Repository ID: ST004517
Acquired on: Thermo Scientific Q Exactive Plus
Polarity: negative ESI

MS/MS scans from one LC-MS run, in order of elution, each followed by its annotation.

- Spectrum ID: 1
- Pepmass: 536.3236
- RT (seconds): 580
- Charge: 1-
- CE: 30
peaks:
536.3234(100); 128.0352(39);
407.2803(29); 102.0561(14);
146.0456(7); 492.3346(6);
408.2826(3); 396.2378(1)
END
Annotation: Ion formula C29H46NO8-; adduct and structure open. Class: Steroids and steroid derivatives. (p = 1.00).
Peak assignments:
- 102.0561 = C4H8NO2-
- 128.0352 = C5H6NO3-
- 146.0456 = C5H8NO4-
- 407.2803 = C24H39O5-
- 536.3234 = C29H46NO8- precursor

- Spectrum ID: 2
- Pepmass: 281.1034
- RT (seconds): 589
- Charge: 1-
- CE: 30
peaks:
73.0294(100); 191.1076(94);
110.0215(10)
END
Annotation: Ion formula C14H17O6-; adduct and structure open. (p = 1.00).
Peak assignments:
- 73.0294 = C3H5O2-
- 191.1076 = C12H15O2- (loss of C2H2O4)

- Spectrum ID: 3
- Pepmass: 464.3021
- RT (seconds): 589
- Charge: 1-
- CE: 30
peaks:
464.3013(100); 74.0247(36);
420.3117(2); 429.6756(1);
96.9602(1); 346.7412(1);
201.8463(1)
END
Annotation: [M-H]- of C26H43NO6: glycocholic acid, CC(CCC(=O)NCC(=O)O)C1CCC2C3C(O)CC4CC(O)CCC4(C)C3CC(O)C12C, or an isomer much like it. Class: Steroids and steroid derivatives. (p = 0.95).
Candidates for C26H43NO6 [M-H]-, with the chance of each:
- glycocholic acid, CC(CCC(=O)NCC(=O)O)C1CCC2C3C(O)CC4CC(O)CCC4(C)C3CC(O)C12C (0.26)
- glycohyocholic acid, CC(CCC(=O)NCC(=O)O)C1CCC2C3C(O)C(O)C4CC(O)CCC4(C)C3CCC12C (0.17)
- CC(CCC(=O)NCC(=O)O)C1CCC2C3CC(O)C4CC(O)CCC4(C)C3CC(O)C12C (0.11)
- CC(CCC(=O)NCC(=O)O)C1CCC2C3(O)CCC4CC(O)CCC4(C)C3CC(O)C12C (0.09)
- not listed (0.37)
Peak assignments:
- 74.0247 = C2H4NO2-
- 420.3117 = C25H42NO4- (loss of CO2)
- 464.3013 = C26H42NO6- precursor

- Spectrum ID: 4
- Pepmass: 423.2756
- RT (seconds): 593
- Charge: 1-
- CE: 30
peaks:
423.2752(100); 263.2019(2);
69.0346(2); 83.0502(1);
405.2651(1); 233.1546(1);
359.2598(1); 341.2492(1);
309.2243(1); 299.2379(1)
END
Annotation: Ion formula C24H39O6-; adduct and structure open. Class: Steroids and steroid derivatives. (p = 1.00).
Peak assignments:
- 69.0346 = C4H5O-
- 83.0502 = C5H7O-
- 233.1546 = C15H21O2-
- 263.2019 = C17H27O2-
- 299.2379 = C21H31O-
- 341.2492 = C23H33O2- (loss of CH6O4)
- 359.2598 = C23H35O3- (loss of CH2O2 + H2O)
- 405.2651 = C24H37O5- (loss of H2O)
- 423.2752 = C24H39O6- precursor

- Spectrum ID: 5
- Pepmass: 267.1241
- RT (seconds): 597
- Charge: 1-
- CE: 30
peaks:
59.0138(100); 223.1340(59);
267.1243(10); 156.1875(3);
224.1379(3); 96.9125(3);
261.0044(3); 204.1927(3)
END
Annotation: Ion C14H19O5-, likely [M-H]- of C14H20O5; structure open. (p = 0.98).
Peak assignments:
- 59.0138 = C2H3O2-
- 223.1340 = C13H19O3- (loss of CO2)
- 267.1243 = C14H19O5- precursor
